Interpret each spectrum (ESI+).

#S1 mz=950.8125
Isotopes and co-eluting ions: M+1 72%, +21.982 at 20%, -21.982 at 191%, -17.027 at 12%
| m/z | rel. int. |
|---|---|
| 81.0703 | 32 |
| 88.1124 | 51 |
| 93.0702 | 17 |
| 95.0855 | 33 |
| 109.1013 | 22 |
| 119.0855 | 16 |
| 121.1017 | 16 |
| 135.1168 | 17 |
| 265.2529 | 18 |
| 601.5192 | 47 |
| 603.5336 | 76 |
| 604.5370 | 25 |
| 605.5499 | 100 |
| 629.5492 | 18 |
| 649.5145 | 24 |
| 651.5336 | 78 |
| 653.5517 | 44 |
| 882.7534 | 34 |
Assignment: Composition C61H108NO6+; not identified further. Class: Glycerolipids. Estimated probability 0.98. RT = 20.6 min CE 25.
Assigned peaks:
  882.7534 C56H100NO6+ (loss of C5H8)
  653.5517 C43H73O4+
  651.5336 C43H71O4+
  629.5492 C41H73O4+
  605.5499 C39H73O4+
  603.5336 C39H71O4+
  601.5192 C39H69O4+
  265.2529 C18H33O+
  135.1168 C10H15+
  121.1017 C9H13+
  119.0855 C9H11+
  109.1013 C8H13+
  95.0855 C7H11+
  93.0702 C7H9+
  81.0703 C6H9+

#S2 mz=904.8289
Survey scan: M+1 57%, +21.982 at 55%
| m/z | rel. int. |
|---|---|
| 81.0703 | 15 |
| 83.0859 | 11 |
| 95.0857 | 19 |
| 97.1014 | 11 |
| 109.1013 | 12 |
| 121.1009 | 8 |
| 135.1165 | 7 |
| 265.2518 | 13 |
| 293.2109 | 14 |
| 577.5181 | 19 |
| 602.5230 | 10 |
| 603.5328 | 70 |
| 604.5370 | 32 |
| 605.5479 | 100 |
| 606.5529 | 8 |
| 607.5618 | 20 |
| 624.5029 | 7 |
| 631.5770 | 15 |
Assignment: Level 3: TG 54:2 | C57H106O6 | [M+NH4]+. RT = 20.6 min CE 25.
Assigned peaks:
  577.5181 C37H69O4+
  293.2109 C18H29O3+
  135.1165 C10H15+
  121.1009 C9H13+
  109.1013 C8H13+
  97.1014 C7H13+
  95.0857 C7H11+
  83.0859 C6H11+
  81.0703 C6H9+

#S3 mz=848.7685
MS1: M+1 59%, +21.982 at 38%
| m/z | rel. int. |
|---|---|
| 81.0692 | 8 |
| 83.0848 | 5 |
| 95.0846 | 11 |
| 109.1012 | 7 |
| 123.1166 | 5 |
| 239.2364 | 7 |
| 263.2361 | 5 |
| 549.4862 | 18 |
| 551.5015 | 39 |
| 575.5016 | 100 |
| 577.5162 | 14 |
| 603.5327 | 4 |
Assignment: Level 3: TG 50:2 | C53H98O6 | [M+NH4]+. Sum composition; the individual chains are not resolved. RT = 20.6 min CE 25.
Assigned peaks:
  239.2364 C16H31O+
  123.1166 C9H15+
  109.1012 C8H13+
  83.0848 C6H11+
  81.0692 C6H9+

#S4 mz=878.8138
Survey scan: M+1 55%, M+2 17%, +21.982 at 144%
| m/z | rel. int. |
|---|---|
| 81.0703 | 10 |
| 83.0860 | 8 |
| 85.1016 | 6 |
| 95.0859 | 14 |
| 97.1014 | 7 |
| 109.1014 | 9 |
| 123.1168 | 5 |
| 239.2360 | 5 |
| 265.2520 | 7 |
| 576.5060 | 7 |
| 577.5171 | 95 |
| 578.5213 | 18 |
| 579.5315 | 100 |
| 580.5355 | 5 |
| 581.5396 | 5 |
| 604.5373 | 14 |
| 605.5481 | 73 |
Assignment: Lipid: TG 52:1 (C55H104O6, [M+NH4]+). RT = 20.6 min CE 25.
Assigned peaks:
  265.2520 C18H33O+
  123.1168 C9H15+
  109.1014 C8H13+
  97.1014 C7H13+
  95.0859 C7H11+
  85.1016 C6H13+
  83.0860 C6H11+
  81.0703 C6H9+

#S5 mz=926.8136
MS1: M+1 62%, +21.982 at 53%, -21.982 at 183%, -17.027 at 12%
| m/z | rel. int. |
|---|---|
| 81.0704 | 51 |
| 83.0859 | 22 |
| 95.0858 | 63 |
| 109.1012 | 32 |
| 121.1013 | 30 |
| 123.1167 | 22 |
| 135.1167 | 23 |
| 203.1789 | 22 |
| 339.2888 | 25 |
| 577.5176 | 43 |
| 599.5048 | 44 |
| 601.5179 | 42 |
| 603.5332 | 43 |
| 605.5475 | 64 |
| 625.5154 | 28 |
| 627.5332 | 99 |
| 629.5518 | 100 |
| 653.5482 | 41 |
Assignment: Composition C57H109NNaO6+; not identified further. Another ion of the same compound would help confirm this. Estimated probability 0.98. RT = 20.6 min CE 25.
Assigned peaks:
  653.5482 C41H74NaO4+
  627.5332 C39H72NaO4+
  625.5154 C39H70NaO4+
  605.5475 C37H74NaO4+
  599.5048 C37H68NaO4+
  203.1789 C15H23+
  135.1167 C10H15+
  123.1167 C9H15+
  121.1013 C9H13+
  109.1012 C8H13+
  95.0858 C7H11+
  83.0859 C6H11+
  81.0704 C6H9+

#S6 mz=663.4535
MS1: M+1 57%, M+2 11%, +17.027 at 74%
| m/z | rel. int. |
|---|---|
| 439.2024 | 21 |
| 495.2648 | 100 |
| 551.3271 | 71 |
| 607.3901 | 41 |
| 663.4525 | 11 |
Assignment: [M+H]+ of Tris(2,4-di-tert-butylphenyl)phosphate (C42H63O4P); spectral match. CC(C)(C)c1ccc(OP(=O)(Oc2ccc(C(C)(C)C)cc2C(C)(C)C)Oc2ccc(C(C)(C)C)cc2C(C)(C)C)c(C(C)(C)C)c1. Class: Organic acids and derivatives > Organic phosphoric acids and derivatives. RT = 20.6 min CE 25.
Assigned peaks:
  663.4525 precursor
  607.3901 C38H56O4P+ (loss of C4H8)
  551.3271 C34H48O4P+
  495.2648 C30H40O4P+
  439.2024 C26H32O4P+

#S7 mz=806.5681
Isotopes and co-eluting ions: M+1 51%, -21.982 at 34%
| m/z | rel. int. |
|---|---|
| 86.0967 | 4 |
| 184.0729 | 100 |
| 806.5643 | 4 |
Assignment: [M+H]+ of PC 38:6, C46H80NO8P. Estimated probability 0.97. RT = 20.6 min CE 25.
Assigned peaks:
  806.5643 precursor
  184.0729 C5H15NO4P+
  86.0967 C5H12N+

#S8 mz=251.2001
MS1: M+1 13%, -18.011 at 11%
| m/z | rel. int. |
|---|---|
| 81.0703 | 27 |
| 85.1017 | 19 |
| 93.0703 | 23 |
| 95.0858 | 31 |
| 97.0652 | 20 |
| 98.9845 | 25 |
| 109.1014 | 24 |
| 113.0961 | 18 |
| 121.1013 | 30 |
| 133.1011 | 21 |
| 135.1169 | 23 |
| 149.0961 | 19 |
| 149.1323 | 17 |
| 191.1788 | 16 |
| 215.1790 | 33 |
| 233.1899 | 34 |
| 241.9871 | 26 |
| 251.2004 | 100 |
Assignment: Composition C16H27O2+; not identified further. Estimated probability 1.00. RT = 20.6 min CE 25.
Assigned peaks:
  251.2004 precursor
  233.1899 C16H25O+ (loss of H2O)
  215.1790 C16H23+ (loss of 2 H2O)
  191.1788 C14H23+ (loss of C2H4O2)
  149.1323 C11H17+
  149.0961 C10H13O+
  135.1169 C10H15+
  133.1011 C10H13+
  121.1013 C9H13+
  113.0961 C7H13O+
  109.1014 C8H13+
  97.0652 C6H9O+
  95.0858 C7H11+
  93.0703 C7H9+
  85.1017 C6H13+
  81.0703 C6H9+

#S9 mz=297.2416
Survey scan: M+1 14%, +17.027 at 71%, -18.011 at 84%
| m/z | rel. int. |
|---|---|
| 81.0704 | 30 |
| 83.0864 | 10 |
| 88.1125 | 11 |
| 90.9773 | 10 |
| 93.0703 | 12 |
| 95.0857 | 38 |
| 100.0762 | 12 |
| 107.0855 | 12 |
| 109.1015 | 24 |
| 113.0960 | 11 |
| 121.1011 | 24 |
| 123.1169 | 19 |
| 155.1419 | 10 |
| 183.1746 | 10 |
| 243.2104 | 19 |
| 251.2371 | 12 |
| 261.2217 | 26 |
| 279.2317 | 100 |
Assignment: Composition C18H33O3+; not identified further. Estimated probability 1.00. RT = 20.6 min CE 25.
Assigned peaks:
  279.2317 C18H31O2+ (loss of H2O)
  261.2217 C18H29O+ (loss of 2 H2O)
  251.2371 C17H31O+ (loss of CH2O2)
  243.2104 C18H27+ (loss of 3 H2O)
  183.1746 C12H23O+
  123.1169 C9H15+
  121.1011 C9H13+
  113.0960 C7H13O+
  109.1015 C8H13+
  107.0855 C8H11+
  95.0857 C7H11+
  93.0703 C7H9+
  83.0864 C6H11+
  81.0704 C6H9+

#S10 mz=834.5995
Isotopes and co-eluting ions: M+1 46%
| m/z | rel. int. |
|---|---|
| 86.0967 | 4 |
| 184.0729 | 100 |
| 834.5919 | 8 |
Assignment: Lipid: PC 40:6 (C48H84NO8P, [M+H]+). RT = 20.6 min CE 25.
Assigned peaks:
  184.0729 C5H15NO4P+
  86.0967 C5H12N+

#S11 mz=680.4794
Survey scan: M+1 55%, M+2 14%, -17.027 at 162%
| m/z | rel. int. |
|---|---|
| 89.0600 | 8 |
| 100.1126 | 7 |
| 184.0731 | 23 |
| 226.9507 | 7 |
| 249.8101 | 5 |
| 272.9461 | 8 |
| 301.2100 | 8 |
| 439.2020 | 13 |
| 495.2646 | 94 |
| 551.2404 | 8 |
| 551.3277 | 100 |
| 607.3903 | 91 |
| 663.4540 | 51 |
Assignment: Composition C42H67NO4P+; not identified further. Class: Organic phosphoric acids and derivatives. Estimated probability 0.91. RT = 20.6 min CE 25.
Assigned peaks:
  663.4540 C42H64O4P+ (loss of NH3)
  607.3903 C38H56O4P+ (loss of C4H11N)
  551.3277 C34H48O4P+
  495.2646 C30H40O4P+
  184.0731 C5H15NO4P+

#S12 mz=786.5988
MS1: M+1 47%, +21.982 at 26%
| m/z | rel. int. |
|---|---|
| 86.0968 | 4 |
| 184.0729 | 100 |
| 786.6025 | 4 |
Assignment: phosphatidylcholine; PC 36:2; C44H84NO8P; [M+H]+. RT = 20.6 min CE 25.
Assigned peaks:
  786.6025 precursor
  184.0729 C5H15NO4P+
  86.0968 C5H12N+

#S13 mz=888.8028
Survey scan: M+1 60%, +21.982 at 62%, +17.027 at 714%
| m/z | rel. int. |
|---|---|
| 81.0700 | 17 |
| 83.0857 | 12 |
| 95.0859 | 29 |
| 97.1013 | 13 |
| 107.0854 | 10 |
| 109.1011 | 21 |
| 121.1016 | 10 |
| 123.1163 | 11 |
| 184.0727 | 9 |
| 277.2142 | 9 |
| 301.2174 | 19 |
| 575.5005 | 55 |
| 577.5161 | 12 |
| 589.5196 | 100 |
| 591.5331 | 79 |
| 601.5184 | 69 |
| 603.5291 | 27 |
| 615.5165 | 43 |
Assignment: Lipid: TG 53:3 (C56H102O6, [M+NH4]+). RT = 20.6 min CE 25.
Assigned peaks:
  601.5184 C39H69O4+
  591.5331 C38H71O4+
  589.5196 C38H69O4+
  301.2174 C20H29O2+
  123.1163 C9H15+
  121.1016 C9H13+
  109.1011 C8H13+
  107.0854 C8H11+
  97.1013 C7H13+
  95.0859 C7H11+
  83.0857 C6H11+
  81.0700 C6H9+

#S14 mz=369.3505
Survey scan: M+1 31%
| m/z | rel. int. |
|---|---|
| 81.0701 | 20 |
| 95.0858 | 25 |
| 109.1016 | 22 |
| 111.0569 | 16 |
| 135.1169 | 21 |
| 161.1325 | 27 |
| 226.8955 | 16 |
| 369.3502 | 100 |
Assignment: Composition C27H45+; not identified further. Class: Steroids and steroid derivatives. Estimated probability 0.97. RT = 20.6 min CE 25.
Assigned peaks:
  369.3502 precursor
  161.1325 C12H17+
  135.1169 C10H15+
  109.1016 C8H13+
  95.0858 C7H11+
  81.0701 C6H9+

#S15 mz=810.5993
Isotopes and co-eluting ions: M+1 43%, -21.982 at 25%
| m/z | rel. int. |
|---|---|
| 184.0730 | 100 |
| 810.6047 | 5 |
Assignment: PC 38:4, C46H84NO8P, [M+H]+; phosphatidylcholine by its class-specific fragments. RT = 20.7 min CE 25.
Assigned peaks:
  810.6047 precursor
  184.0730 C5H15NO4P+

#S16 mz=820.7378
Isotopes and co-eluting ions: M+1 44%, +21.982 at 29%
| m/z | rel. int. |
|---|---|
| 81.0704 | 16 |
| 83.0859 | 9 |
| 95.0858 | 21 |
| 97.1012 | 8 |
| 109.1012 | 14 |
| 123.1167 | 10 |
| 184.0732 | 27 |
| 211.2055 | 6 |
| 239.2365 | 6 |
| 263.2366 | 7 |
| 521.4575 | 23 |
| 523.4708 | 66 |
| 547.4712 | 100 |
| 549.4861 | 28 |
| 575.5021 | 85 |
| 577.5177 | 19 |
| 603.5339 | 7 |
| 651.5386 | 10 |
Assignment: Level 3: TG 48:2 | C51H94O6 | [M+NH4]+. RT = 20.7 min CE 25.
Assigned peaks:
  603.5339 C39H71O4+
  577.5177 C37H69O4+
  575.5021 C37H67O4+
  547.4712 C35H63O4+
  523.4708 C33H63O4+
  521.4575 C33H61O4+
  263.2366 C18H31O+
  239.2365 C16H31O+
  211.2055 C14H27O+
  123.1167 C9H15+
  109.1012 C8H13+
  97.1012 C7H13+
  95.0858 C7H11+
  83.0859 C6H11+
  81.0704 C6H9+

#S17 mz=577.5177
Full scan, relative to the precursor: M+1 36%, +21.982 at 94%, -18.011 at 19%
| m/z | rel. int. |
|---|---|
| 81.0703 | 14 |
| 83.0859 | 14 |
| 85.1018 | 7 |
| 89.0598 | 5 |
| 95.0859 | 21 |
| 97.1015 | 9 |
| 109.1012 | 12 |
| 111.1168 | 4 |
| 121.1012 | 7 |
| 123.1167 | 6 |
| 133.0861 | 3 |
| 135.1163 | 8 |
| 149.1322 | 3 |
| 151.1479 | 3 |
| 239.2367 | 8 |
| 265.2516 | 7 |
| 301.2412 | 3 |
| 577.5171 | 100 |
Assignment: Composition C37H69O4+; not identified further. Class: Glycerolipids. Estimated probability 1.00. RT = 20.7 min CE 25.
Assigned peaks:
  577.5171 precursor
  239.2367 C16H31O+
  151.1479 C11H19+
  149.1322 C11H17+
  135.1163 C10H15+
  123.1167 C9H15+
  121.1012 C9H13+
  111.1168 C8H15+
  109.1012 C8H13+
  97.1015 C7H13+
  95.0859 C7H11+
  85.1018 C6H13+
  83.0859 C6H11+
  81.0703 C6H9+

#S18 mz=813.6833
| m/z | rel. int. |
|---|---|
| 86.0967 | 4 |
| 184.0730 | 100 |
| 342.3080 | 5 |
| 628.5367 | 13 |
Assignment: [M+H]+ of SM 42:2;O2, C47H93N2O6P. Estimated probability 0.94. RT = 20.7 min CE 25.
Assigned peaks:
  184.0730 C5H15NO4P+
  86.0967 C5H12N+

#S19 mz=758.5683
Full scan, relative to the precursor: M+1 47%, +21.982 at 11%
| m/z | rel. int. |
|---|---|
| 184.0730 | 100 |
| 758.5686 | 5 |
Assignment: [M+H]+ of PC 34:2, C42H80NO8P. Estimated probability 0.99. RT = 20.7 min CE 25.
Assigned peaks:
  758.5686 precursor
  184.0730 C5H15NO4P+

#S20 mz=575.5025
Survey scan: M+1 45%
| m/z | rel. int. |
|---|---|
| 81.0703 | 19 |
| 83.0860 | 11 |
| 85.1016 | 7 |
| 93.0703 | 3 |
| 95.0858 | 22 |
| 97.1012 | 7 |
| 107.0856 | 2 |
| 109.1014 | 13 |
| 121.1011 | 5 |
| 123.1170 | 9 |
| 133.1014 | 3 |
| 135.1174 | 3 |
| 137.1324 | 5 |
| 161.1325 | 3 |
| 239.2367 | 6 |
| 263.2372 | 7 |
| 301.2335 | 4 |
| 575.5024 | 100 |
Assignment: Composition C37H67O4+; not identified further. Class: Glycerolipids. Estimated probability 1.00. RT = 20.7 min CE 25.
Assigned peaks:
  575.5024 precursor
  263.2372 C18H31O+
  239.2367 C16H31O+
  161.1325 C12H17+
  137.1324 C10H17+
  135.1174 C10H15+
  133.1014 C10H13+
  123.1170 C9H15+
  121.1011 C9H13+
  109.1014 C8H13+
  107.0856 C8H11+
  97.1012 C7H13+
  95.0858 C7H11+
  93.0703 C7H9+
  85.1016 C6H13+
  83.0860 C6H11+
  81.0703 C6H9+

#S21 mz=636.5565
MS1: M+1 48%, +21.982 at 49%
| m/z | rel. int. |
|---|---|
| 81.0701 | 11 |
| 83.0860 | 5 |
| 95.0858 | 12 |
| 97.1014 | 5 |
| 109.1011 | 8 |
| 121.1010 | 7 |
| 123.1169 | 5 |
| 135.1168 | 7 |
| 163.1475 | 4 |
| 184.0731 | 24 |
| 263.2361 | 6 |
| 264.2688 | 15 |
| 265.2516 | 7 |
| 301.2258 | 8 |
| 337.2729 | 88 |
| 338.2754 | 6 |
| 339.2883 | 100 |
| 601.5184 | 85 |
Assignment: [M+NH4]+ of DG 18:1_18:2, C39H70O5 (rule-based lipid annotation). RT = 20.7 min CE 25.
Assigned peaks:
  601.5184 C39H69O4+ (loss of H2O + NH3)
  337.2729 C21H37O3+
  264.2688 C18H34N+
  163.1475 C12H19+
  135.1168 C10H15+
  123.1169 C9H15+
  121.1010 C9H13+
  109.1011 C8H13+
  97.1014 C7H13+
  95.0858 C7H11+
  83.0860 C6H11+
  81.0701 C6H9+

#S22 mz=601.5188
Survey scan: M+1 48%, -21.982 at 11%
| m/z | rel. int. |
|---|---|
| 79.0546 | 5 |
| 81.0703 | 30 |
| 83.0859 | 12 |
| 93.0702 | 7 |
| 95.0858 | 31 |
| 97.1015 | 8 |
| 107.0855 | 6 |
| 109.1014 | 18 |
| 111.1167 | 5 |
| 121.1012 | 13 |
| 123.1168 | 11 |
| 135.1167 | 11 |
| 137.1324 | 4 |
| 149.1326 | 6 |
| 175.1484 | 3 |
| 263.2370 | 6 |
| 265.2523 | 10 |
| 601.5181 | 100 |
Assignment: Composition C39H69O4+; not identified further. Class: Glycerolipids. Estimated probability 1.00. RT = 20.7 min CE 25.
Assigned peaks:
  601.5181 precursor
  265.2523 C18H33O+
  263.2370 C18H31O+
  175.1484 C13H19+
  149.1326 C11H17+
  137.1324 C10H17+
  135.1167 C10H15+
  123.1168 C9H15+
  121.1012 C9H13+
  111.1167 C8H15+
  109.1014 C8H13+
  107.0855 C8H11+
  97.1015 C7H13+
  95.0858 C7H11+
  93.0702 C7H9+
  83.0859 C6H11+
  81.0703 C6H9+
  79.0546 C6H7+

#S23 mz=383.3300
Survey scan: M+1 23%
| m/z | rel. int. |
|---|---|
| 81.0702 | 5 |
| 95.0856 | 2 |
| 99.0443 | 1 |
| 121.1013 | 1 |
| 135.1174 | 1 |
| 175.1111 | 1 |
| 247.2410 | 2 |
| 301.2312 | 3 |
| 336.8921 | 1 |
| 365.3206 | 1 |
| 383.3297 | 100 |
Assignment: Composition C27H43O+; not identified further. Class: Steroids and steroid derivatives. Estimated probability 1.00. RT = 20.7 min CE 25.
Assigned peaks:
  383.3297 precursor
  365.3206 C27H41+ (loss of H2O)
  135.1174 C10H15+
  121.1013 C9H13+
  95.0856 C7H11+
  81.0702 C6H9+
Ranked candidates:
  3,5-cholestadien-7-one, CC(C)CCCC(C)C1CCC2C3C(=O)C=C4C=CCCC4(C)C3CCC12C as [M+H]+, p=48%
  CC(C)CCCC(C)C1CCC2C3=CC=C4CC(=O)CCC4(C)C3CCC21C as [M+H]+, p=14%
  7-Oxocholesterol, CC(C)CCCC(C)C1CCC2C3C(=O)C=C4CC(O)CCC4(C)C3CCC12C as [M+H-H2O]+, p=7%
  CC(C)CCCC(C)C1CCC2C3C(C=O)=C4C=CCCC4(C)C3CCC12C as [M+H]+, p=4%
  not listed, p=27%

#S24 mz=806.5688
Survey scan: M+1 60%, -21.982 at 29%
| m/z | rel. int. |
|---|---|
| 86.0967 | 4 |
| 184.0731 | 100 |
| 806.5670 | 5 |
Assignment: [M+H]+ of PC 38:6, C46H80NO8P. Estimated probability 0.96. RT = 20.7 min CE 25.
Assigned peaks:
  806.5670 precursor
  184.0731 C5H15NO4P+
  86.0967 C5H12N+

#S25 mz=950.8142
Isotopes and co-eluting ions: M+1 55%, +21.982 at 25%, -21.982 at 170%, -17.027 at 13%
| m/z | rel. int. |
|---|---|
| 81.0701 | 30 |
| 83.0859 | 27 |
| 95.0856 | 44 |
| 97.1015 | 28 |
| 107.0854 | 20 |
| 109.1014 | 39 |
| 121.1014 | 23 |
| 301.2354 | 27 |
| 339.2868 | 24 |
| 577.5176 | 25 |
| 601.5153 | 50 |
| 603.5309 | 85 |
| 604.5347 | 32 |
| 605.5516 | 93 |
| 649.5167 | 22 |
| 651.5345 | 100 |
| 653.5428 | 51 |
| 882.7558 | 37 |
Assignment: Composition C59H109NNaO6+; not identified further. Another ion of the same compound would help confirm this. Estimated probability 0.97. RT = 20.7 min CE 25.
Assigned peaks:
  651.5345 C41H72NaO4+
  649.5167 C41H70NaO4+
  603.5309 C37H72NaO4+
  601.5153 C37H70NaO4+
  339.2868 C19H40NaO3+
  121.1014 C9H13+
  109.1014 C8H13+
  107.0854 C8H11+
  97.1015 C7H13+
  95.0856 C7H11+
  83.0859 C6H11+
  81.0701 C6H9+

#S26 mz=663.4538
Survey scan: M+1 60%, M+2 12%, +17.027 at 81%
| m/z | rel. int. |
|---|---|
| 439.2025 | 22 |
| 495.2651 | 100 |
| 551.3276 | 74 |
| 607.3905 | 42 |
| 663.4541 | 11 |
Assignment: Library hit: Tris(2,4-di-tert-butylphenyl)phosphate; C42H63O4P; [M+H]+; CC(C)(C)c1ccc(OP(=O)(Oc2ccc(C(C)(C)C)cc2C(C)(C)C)Oc2ccc(C(C)(C)C)cc2C(C)(C)C)c(C(C)(C)C)c1. Compound class: Organic acids and derivatives > Organic phosphoric acids and derivatives. RT = 20.7 min CE 25.
Assigned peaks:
  663.4541 precursor
  607.3905 C38H56O4P+ (loss of C4H8)
  551.3276 C34H48O4P+
  495.2651 C30H40O4P+
  439.2025 C26H32O4P+

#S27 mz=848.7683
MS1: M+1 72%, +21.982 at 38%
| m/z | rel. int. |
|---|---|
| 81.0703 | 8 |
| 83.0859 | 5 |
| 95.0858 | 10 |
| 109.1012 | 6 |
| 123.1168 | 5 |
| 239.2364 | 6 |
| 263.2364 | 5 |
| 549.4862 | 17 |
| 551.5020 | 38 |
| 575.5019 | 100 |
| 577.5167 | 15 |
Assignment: [M+NH4]+ of TG 50:2, C53H98O6 (rule-based lipid annotation). RT = 20.7 min CE 25.
Assigned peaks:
  575.5019 C37H67O4+
  551.5020 C35H67O4+
  263.2364 C18H31O+
  239.2364 C16H31O+
  123.1168 C9H15+
  109.1012 C8H13+
  95.0858 C7H11+
  83.0859 C6H11+
  81.0703 C6H9+

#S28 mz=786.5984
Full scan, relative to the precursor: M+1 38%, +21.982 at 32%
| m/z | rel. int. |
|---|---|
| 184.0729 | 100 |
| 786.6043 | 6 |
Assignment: Lipid: PC 36:2 (C44H84NO8P, [M+H]+). RT = 20.8 min CE 25.
Assigned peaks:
  786.6043 precursor
  184.0729 C5H15NO4P+

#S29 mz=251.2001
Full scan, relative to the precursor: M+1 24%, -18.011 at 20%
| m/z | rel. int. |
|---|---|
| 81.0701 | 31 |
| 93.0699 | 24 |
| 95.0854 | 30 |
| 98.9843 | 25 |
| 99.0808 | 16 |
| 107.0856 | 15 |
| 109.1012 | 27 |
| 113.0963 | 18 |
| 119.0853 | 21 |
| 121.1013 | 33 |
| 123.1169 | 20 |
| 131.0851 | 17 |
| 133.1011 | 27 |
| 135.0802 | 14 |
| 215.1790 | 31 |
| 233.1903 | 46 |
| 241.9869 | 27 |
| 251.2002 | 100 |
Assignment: Composition C16H27O2+; not identified further. Estimated probability 1.00. RT = 20.8 min CE 25.
Assigned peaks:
  251.2002 precursor
  233.1903 C16H25O+ (loss of H2O)
  215.1790 C16H23+ (loss of 2 H2O)
  135.0802 C9H11O+
  133.1011 C10H13+
  131.0851 C10H11+
  123.1169 C9H15+
  121.1013 C9H13+
  119.0853 C9H11+
  113.0963 C7H13O+
  109.1012 C8H13+
  107.0856 C8H11+
  99.0808 C6H11O+
  95.0854 C7H11+
  93.0699 C7H9+
  81.0701 C6H9+

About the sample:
Mass spectrometer: Thermo Q Exactive Plus Orbitrap
Sample metadata: run type: pooled QC; method: positive mode, reversed phase C18; material: Liver; chromatography: Reversed phase; ACQUITY UPLC CSH C18 (100 x 2.1mm,1.7um)
Project: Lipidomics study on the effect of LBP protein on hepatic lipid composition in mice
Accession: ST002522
